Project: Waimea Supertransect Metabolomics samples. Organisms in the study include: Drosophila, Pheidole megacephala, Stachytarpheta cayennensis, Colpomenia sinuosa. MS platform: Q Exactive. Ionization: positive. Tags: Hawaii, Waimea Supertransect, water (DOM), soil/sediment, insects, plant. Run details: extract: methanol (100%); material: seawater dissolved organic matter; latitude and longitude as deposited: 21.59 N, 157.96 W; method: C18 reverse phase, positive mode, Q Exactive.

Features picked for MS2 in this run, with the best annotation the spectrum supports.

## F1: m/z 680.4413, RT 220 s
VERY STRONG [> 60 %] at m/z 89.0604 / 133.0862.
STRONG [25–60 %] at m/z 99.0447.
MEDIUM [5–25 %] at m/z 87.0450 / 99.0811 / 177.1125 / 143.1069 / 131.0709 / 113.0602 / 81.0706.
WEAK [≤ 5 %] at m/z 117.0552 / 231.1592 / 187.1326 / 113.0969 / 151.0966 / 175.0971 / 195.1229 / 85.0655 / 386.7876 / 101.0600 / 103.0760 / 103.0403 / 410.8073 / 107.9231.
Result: Ion C30H66NO15+, likely [M+NH4]+ of C30H62O15; structure open.
Peak formulas, by exact mass: 81.0706 C6H9+ | 87.0450 C4H7O2+ | 89.0604 C4H9O2+ | 99.0447 C5H7O2+ | 99.0811 C6H11O+ | 113.0602 C6H9O2+ | 117.0552 C5H9O3+ | 131.0709 C6H11O3+ | 133.0862 C6H13O3+ | 143.1069 C8H15O2+ | 177.1125 C8H17O4+ | 231.1592 C12H23O4+
Structure candidates for C30H62O15 [M+NH4]+, most likely first: CCC(COCCOCCOCCOCCO)(COCCOCCOCCOCCO)COCCOCCOCCOCCO (in silico) (0.10) | OCCOCCOCCOCCOCCOCCOCCCCOCCOCCOCCOCCOCCOCCOCCO (0.04) | not listed (0.86)

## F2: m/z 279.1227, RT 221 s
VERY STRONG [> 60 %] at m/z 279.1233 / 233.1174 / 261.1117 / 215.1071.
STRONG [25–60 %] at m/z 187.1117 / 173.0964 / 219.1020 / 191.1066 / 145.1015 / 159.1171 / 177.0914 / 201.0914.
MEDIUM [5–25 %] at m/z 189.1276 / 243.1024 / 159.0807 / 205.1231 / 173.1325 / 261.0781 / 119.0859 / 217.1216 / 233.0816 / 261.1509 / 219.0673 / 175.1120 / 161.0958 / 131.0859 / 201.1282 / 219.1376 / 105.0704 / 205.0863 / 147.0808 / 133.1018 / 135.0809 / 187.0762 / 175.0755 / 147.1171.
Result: The ion is C15H19O5+.
Peak formulas, by exact mass: 105.0704 C8H9+ | 119.0859 C9H11+ | 131.0859 C10H11+ | 133.1018 C10H13+ | 135.0809 C9H11O+ | 145.1015 C11H13+ | 147.0808 C10H11O+ | 147.1171 C11H15+ | 159.0807 C11H11O+ | 159.1171 C12H15+ | 173.0964 C12H13O+ | 173.1325 C13H17+ | 175.0755 C11H11O2+ | 175.1120 C12H15O+ | 177.0914 C11H13O2+ | 187.0762 C12H11O2+ (loss of C3H8O3) | 187.1117 C13H15O+ (loss of C2H4O4) | 189.1276 C13H17O+ (loss of C2H2O4) | 191.1066 C12H15O2+ (loss of C3H4O3) | 201.0914 C13H13O2+ (loss of C2H6O3) | 201.1282 C14H17O+ (loss of CH2O4) | 205.0863 C12H13O3+ (loss of C3H6O2) | 205.1231 C13H17O2+ (loss of C2H2O3) | 215.1071 C14H15O2+ (loss of CH2O2 + H2O) | 219.0673 C12H11O4+ (loss of C3H8O) | 219.1020 C13H15O3+ (loss of C2H4O2) | 233.0816 C13H13O4+ (loss of C2H6O) | 233.1174 C14H17O3+ (loss of CH2O2) | 243.1024 C15H15O3+ (loss of 2 H2O) | 279.1233 precursor

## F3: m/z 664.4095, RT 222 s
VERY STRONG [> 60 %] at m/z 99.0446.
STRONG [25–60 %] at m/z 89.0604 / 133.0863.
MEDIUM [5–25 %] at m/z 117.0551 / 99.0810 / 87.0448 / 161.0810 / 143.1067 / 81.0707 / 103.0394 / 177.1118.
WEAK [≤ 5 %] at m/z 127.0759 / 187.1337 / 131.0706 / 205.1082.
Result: Ion C29H62NO15+, likely [M+NH4]+ of C29H58O15; structure open.
Peak formulas, by exact mass: 81.0707 C6H9+ | 87.0448 C4H7O2+ | 89.0604 C4H9O2+ | 99.0446 C5H7O2+ | 99.0810 C6H11O+ | 103.0394 C4H7O3+ | 117.0551 C5H9O3+ | 127.0759 C7H11O2+ | 133.0863 C6H13O3+ | 143.1067 C8H15O2+ | 161.0810 C7H13O4+ | 187.1337 C10H19O3+

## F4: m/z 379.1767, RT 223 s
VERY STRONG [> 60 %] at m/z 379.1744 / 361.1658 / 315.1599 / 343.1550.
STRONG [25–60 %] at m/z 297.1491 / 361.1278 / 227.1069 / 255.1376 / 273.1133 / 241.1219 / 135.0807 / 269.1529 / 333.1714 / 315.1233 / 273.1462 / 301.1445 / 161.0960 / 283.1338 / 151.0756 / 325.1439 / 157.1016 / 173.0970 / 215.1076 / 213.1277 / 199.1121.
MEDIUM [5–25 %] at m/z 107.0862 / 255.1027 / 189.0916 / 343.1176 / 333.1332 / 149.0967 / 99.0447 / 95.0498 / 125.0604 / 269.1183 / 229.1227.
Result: Ion C20H27O7+, likely [M+H]+ of C20H26O7; structure open.
Peak formulas, by exact mass: 95.0498 C6H7O+ | 99.0447 C5H7O2+ | 107.0862 C8H11+ | 125.0604 C7H9O2+ | 135.0807 C9H11O+ | 149.0967 C10H13O+ | 151.0756 C9H11O2+ | 157.1016 C12H13+ | 161.0960 C11H13O+ | 173.0970 C12H13O+ | 189.0916 C12H13O2+ | 199.1121 C14H15O+ | 213.1277 C15H17O+ | 215.1076 C14H15O2+ | 227.1069 C15H15O2+ | 229.1227 C15H17O2+ | 269.1183 C17H17O3+ | 273.1133 C16H17O4+ | 283.1338 C18H19O3+ (loss of C2H8O4) | 297.1491 C19H21O3+ (loss of CH6O4) | 301.1445 C18H21O4+ (loss of C2H6O3) | 315.1233 C18H19O5+ (loss of C2H8O2) | 315.1599 C19H23O4+ (loss of CH2O2 + H2O) | 325.1439 C20H21O4+ (loss of 3 H2O) | 333.1332 C18H21O6+ (loss of C2H6O) | 333.1714 C19H25O5+ (loss of CH2O2) | 343.1550 C20H23O5+ (loss of 2 H2O) | 361.1658 C20H25O6+ (loss of H2O) | 379.1744 precursor

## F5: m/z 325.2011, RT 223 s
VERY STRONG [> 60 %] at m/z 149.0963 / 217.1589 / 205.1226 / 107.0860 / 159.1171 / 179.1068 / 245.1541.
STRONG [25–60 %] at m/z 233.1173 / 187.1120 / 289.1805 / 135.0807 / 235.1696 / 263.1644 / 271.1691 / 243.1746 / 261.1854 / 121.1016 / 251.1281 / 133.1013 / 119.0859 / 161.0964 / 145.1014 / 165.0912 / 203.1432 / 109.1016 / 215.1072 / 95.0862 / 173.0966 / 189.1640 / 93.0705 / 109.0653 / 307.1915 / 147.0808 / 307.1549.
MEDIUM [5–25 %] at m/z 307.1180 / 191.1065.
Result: The ion is C18H29O5+.
Peak formulas, by exact mass: 93.0705 C7H9+ | 95.0862 C7H11+ | 107.0860 C8H11+ | 109.0653 C7H9O+ | 109.1016 C8H13+ | 119.0859 C9H11+ | 121.1016 C9H13+ | 133.1013 C10H13+ | 135.0807 C9H11O+ | 145.1014 C11H13+ | 147.0808 C10H11O+ | 149.0963 C10H13O+ | 159.1171 C12H15+ | 161.0964 C11H13O+ | 165.0912 C10H13O2+ | 173.0966 C12H13O+ | 179.1068 C11H15O2+ | 189.1640 C14H21+ | 191.1065 C12H15O2+ | 203.1432 C14H19O+ | 205.1226 C13H17O2+ | 217.1589 C15H21O+ | 235.1696 C15H23O2+ (loss of C3H6O3) | 243.1746 C17H23O+ (loss of CH6O4) | 245.1541 C16H21O2+ (loss of C2H8O3) | 251.1281 C14H19O4+ (loss of C4H10O) | 261.1854 C17H25O2+ (loss of CH2O2 + H2O) | 263.1644 C16H23O3+ (loss of C2H6O2) | 271.1691 C18H23O2+ (loss of 3 H2O) | 289.1805 C18H25O3+ (loss of 2 H2O) | 307.1915 C18H27O4+ (loss of H2O)

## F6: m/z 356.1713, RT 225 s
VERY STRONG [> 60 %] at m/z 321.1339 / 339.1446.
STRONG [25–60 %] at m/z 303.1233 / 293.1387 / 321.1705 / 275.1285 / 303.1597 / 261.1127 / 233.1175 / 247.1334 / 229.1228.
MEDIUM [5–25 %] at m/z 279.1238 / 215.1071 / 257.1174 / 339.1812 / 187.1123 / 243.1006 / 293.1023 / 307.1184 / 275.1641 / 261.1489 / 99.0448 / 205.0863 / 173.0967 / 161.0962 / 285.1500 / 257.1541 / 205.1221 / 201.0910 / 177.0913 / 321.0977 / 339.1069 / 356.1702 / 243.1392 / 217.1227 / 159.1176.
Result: Ion C17H26NO7+, likely [M+NH4]+ of C17H22O7; structure open.
Peak formulas, by exact mass: 99.0448 C5H7O2+ | 159.1176 C12H15+ | 161.0962 C11H13O+ | 173.0967 C12H13O+ | 177.0913 C11H13O2+ | 187.1123 C13H15O+ | 205.0863 C12H13O3+ | 205.1221 C13H17O2+ | 215.1071 C14H15O2+ | 217.1227 C14H17O2+ | 229.1228 C15H17O2+ | 233.1175 C14H17O3+ | 243.1392 C16H19O2+ | 247.1334 C15H19O3+ | 257.1174 C16H17O3+ (loss of CH9NO4) | 261.1127 C15H17O4+ (loss of C2H9NO3) | 261.1489 C16H21O3+ (loss of CH5NO4) | 275.1285 C16H19O4+ (loss of CH7NO3) | 279.1238 C15H19O5+ (loss of C2H7NO2) | 293.1023 C15H17O6+ (loss of C2H9NO) | 293.1387 C16H21O5+ (loss of CH5NO2) | 303.1233 C17H19O5+ (loss of 2 H2O + NH3) | 307.1184 C16H19O6+ (loss of CH7NO) | 321.1339 C17H21O6+ (loss of H2O + NH3) | 339.1446 C17H23O7+ (loss of NH3) | 356.1702 precursor

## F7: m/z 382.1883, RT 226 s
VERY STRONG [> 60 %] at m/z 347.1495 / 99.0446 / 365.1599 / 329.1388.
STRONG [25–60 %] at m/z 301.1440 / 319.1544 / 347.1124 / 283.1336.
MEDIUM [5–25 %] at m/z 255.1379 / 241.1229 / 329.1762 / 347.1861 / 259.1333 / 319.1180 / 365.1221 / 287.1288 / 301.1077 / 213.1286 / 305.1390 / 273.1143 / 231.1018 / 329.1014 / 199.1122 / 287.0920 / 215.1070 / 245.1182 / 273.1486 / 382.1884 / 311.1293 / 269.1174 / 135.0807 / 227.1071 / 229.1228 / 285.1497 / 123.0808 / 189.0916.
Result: Ion C19H28NO7+, likely [M+NH4]+ of C19H24O7; structure open.
Peak formulas, by exact mass: 99.0446 C5H7O2+ | 123.0808 C8H11O+ | 135.0807 C9H11O+ | 189.0916 C12H13O2+ | 199.1122 C14H15O+ | 213.1286 C15H17O+ | 215.1070 C14H15O2+ | 229.1228 C15H17O2+ | 231.1018 C14H15O3+ | 241.1229 C16H17O2+ | 245.1182 C15H17O3+ | 255.1379 C17H19O2+ | 259.1333 C16H19O3+ | 269.1174 C17H17O3+ | 273.1143 C16H17O4+ | 273.1486 C17H21O3+ | 283.1336 C18H19O3+ (loss of CH9NO4) | 285.1497 C18H21O3+ (loss of CH7NO4) | 287.0920 C16H15O5+ (loss of C3H13NO2) | 287.1288 C17H19O4+ (loss of C2H9NO3) | 301.1077 C17H17O5+ (loss of C2H11NO2) | 301.1440 C18H21O4+ (loss of CH7NO3) | 305.1390 C17H21O5+ (loss of C2H7NO2) | 311.1293 C19H19O4+ (loss of H9NO3) | 319.1180 C17H19O6+ (loss of C2H9NO) | 319.1544 C18H23O5+ (loss of CH5NO2) | 329.1388 C19H21O5+ (loss of 2 H2O + NH3) | 347.1495 C19H23O6+ (loss of H2O + NH3) | 365.1599 C19H25O7+ (loss of NH3) | 382.1884 precursor

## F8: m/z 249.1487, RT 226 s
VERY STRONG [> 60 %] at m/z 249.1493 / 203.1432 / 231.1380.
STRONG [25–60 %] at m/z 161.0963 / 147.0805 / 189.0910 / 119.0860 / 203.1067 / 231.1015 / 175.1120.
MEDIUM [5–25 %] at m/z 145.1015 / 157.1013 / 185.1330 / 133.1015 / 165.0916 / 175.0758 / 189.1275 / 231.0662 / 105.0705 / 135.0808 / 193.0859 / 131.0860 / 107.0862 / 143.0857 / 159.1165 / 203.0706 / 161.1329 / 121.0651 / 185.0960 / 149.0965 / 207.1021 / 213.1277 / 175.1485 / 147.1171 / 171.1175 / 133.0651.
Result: The ion is C15H21O3+.
Peak formulas, by exact mass: 105.0705 C8H9+ | 107.0862 C8H11+ | 119.0860 C9H11+ | 121.0651 C8H9O+ | 131.0860 C10H11+ | 133.0651 C9H9O+ | 133.1015 C10H13+ | 135.0808 C9H11O+ | 143.0857 C11H11+ | 145.1015 C11H13+ | 147.0805 C10H11O+ | 147.1171 C11H15+ | 149.0965 C10H13O+ | 157.1013 C12H13+ (loss of C3H8O3) | 161.0963 C11H13O+ (loss of C4H8O2) | 161.1329 C12H17+ (loss of C3H4O3) | 165.0916 C10H13O2+ (loss of C5H8O) | 171.1175 C13H15+ (loss of C2H6O3) | 175.0758 C11H11O2+ (loss of C4H10O) | 175.1120 C12H15O+ (loss of C3H6O2) | 175.1485 C13H19+ (loss of C2H2O3) | 185.0960 C13H13O+ (loss of C2H8O2) | 185.1330 C14H17+ (loss of CH2O2 + H2O) | 189.0910 C12H13O2+ (loss of C3H8O) | 189.1275 C13H17O+ (loss of C2H4O2) | 193.0859 C11H13O3+ (loss of C4H8) | 203.1067 C13H15O2+ (loss of C2H6O) | 203.1432 C14H19O+ (loss of CH2O2) | 207.1021 C12H15O3+ (loss of C3H6) | 213.1277 C15H17O+ (loss of 2 H2O) | 231.1380 C15H19O2+ (loss of H2O) | 249.1493 precursor

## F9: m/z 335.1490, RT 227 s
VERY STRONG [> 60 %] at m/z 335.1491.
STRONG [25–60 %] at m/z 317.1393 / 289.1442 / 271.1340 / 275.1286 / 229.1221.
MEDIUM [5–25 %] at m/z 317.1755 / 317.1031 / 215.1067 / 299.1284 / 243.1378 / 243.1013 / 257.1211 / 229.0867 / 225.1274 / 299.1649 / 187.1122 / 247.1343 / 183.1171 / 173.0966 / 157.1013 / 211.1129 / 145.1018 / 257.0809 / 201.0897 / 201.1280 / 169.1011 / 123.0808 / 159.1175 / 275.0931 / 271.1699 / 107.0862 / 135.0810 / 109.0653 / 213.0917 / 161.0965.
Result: Tentative composition C18H23O6+.
Peak formulas, by exact mass: 107.0862 C8H11+ | 109.0653 C7H9O+ | 123.0808 C8H11O+ | 135.0810 C9H11O+ | 145.1018 C11H13+ | 157.1013 C12H13+ | 159.1175 C12H15+ | 161.0965 C11H13O+ | 169.1011 C13H13+ | 173.0966 C12H13O+ | 183.1171 C14H15+ | 187.1122 C13H15O+ | 201.1280 C14H17O+ | 211.1129 C15H15O+ | 213.0917 C14H13O2+ | 215.1067 C14H15O2+ | 225.1274 C16H17O+ | 229.0867 C14H13O3+ | 229.1221 C15H17O2+ | 243.1013 C15H15O3+ (loss of C3H8O3) | 243.1378 C16H19O2+ (loss of C2H4O4) | 247.1343 C15H19O3+ (loss of C3H4O3) | 257.0809 C15H13O4+ (loss of C3H10O2) | 271.1340 C17H19O3+ (loss of CH2O2 + H2O) | 275.0931 C15H15O5+ (loss of C3H8O) | 275.1286 C16H19O4+ (loss of C2H4O2) | 289.1442 C17H21O4+ (loss of CH2O2) | 299.1284 C18H19O4+ (loss of 2 H2O) | 317.1393 C18H21O5+ (loss of H2O) | 335.1491 precursor

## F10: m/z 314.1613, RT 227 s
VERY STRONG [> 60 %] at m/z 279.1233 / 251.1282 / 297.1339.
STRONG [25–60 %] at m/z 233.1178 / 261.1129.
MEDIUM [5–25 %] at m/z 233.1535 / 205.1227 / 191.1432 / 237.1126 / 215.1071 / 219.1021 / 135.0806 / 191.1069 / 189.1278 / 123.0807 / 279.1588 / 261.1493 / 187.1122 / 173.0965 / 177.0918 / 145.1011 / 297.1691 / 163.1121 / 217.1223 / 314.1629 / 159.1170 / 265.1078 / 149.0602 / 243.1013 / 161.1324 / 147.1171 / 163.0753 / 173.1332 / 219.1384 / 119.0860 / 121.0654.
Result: Ion C15H24NO6+, likely [M+NH4]+ of C15H20O6; structure open.
Peak formulas, by exact mass: 119.0860 C9H11+ | 121.0654 C8H9O+ | 123.0807 C8H11O+ | 135.0806 C9H11O+ | 145.1011 C11H13+ | 147.1171 C11H15+ | 149.0602 C9H9O2+ | 159.1170 C12H15+ | 161.1324 C12H17+ | 163.0753 C10H11O2+ | 163.1121 C11H15O+ | 173.0965 C12H13O+ | 173.1332 C13H17+ | 177.0918 C11H13O2+ | 187.1122 C13H15O+ | 189.1278 C13H17O+ | 191.1069 C12H15O2+ | 191.1432 C13H19O+ | 205.1227 C13H17O2+ | 215.1071 C14H15O2+ (loss of CH9NO4) | 217.1223 C14H17O2+ (loss of CH7NO4) | 219.1021 C13H15O3+ (loss of C2H9NO3) | 219.1384 C14H19O2+ (loss of CH5NO4) | 233.1178 C14H17O3+ (loss of CH7NO3) | 237.1126 C13H17O4+ (loss of C2H7NO2) | 243.1013 C15H15O3+ (loss of H9NO3) | 251.1282 C14H19O4+ (loss of CH5NO2) | 261.1129 C15H17O4+ (loss of 2 H2O + NH3) | 265.1078 C14H17O5+ (loss of CH7NO) | 279.1233 C15H19O5+ (loss of H2O + NH3) | 297.1339 C15H21O6+ (loss of NH3) | 314.1629 precursor

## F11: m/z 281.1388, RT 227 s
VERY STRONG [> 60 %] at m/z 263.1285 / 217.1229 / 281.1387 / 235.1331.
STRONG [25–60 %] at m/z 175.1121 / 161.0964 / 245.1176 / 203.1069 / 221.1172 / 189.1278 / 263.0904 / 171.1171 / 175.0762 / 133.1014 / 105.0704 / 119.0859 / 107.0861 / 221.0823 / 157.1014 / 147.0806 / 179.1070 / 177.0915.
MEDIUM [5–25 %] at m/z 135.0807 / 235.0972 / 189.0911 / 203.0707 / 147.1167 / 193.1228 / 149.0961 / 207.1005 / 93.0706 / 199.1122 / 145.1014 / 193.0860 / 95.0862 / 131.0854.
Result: Ion C15H21O5+, likely [M+H]+ of C15H20O5; structure open.
Peak formulas, by exact mass: 93.0706 C7H9+ | 95.0862 C7H11+ | 105.0704 C8H9+ | 107.0861 C8H11+ | 119.0859 C9H11+ | 131.0854 C10H11+ | 133.1014 C10H13+ | 135.0807 C9H11O+ | 145.1014 C11H13+ | 147.0806 C10H11O+ | 147.1167 C11H15+ | 149.0961 C10H13O+ | 157.1014 C12H13+ | 161.0964 C11H13O+ | 171.1171 C13H15+ | 175.0762 C11H11O2+ | 175.1121 C12H15O+ | 177.0915 C11H13O2+ | 179.1070 C11H15O2+ | 189.0911 C12H13O2+ (loss of C3H8O3) | 189.1278 C13H17O+ (loss of C2H4O4) | 193.0860 C11H13O3+ (loss of C4H8O2) | 193.1228 C12H17O2+ (loss of C3H4O3) | 199.1122 C14H15O+ (loss of CH6O4) | 203.0707 C12H11O3+ (loss of C3H10O2) | 203.1069 C13H15O2+ (loss of C2H6O3) | 217.1229 C14H17O2+ (loss of CH2O2 + H2O) | 221.0823 C12H13O4+ (loss of C3H8O) | 221.1172 C13H17O3+ (loss of C2H4O2) | 235.0972 C13H15O4+ (loss of C2H6O) | 235.1331 C14H19O3+ (loss of CH2O2) | 245.1176 C15H17O3+ (loss of 2 H2O) | 263.1285 C15H19O4+ (loss of H2O) | 281.1387 precursor

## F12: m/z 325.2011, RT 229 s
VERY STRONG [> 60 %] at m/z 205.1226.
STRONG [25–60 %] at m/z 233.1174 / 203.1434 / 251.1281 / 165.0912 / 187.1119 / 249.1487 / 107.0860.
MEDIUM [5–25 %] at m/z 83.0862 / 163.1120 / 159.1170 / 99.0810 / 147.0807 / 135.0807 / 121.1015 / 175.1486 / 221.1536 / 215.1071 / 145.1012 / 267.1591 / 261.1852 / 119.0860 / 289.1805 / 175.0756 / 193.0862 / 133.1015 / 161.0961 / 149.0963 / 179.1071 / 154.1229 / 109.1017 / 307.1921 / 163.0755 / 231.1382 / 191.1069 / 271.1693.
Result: The ion is C18H29O5+.
Peak formulas, by exact mass: 83.0862 C6H11+ | 99.0810 C6H11O+ | 107.0860 C8H11+ | 109.1017 C8H13+ | 119.0860 C9H11+ | 121.1015 C9H13+ | 133.1015 C10H13+ | 135.0807 C9H11O+ | 145.1012 C11H13+ | 147.0807 C10H11O+ | 149.0963 C10H13O+ | 159.1170 C12H15+ | 161.0961 C11H13O+ | 163.0755 C10H11O2+ | 163.1120 C11H15O+ | 165.0912 C10H13O2+ | 175.0756 C11H11O2+ | 175.1486 C13H19+ | 179.1071 C11H15O2+ | 191.1069 C12H15O2+ | 193.0862 C11H13O3+ | 203.1434 C14H19O+ | 205.1226 C13H17O2+ | 221.1536 C14H21O2+ | 231.1382 C15H19O2+ (loss of C3H10O3) | 249.1487 C15H21O3+ (loss of C3H8O2) | 251.1281 C14H19O4+ (loss of C4H10O) | 261.1852 C17H25O2+ (loss of CH2O2 + H2O) | 267.1591 C15H23O4+ (loss of C3H6O) | 271.1693 C18H23O2+ (loss of 3 H2O) | 289.1805 C18H25O3+ (loss of 2 H2O) | 307.1921 C18H27O4+ (loss of H2O)
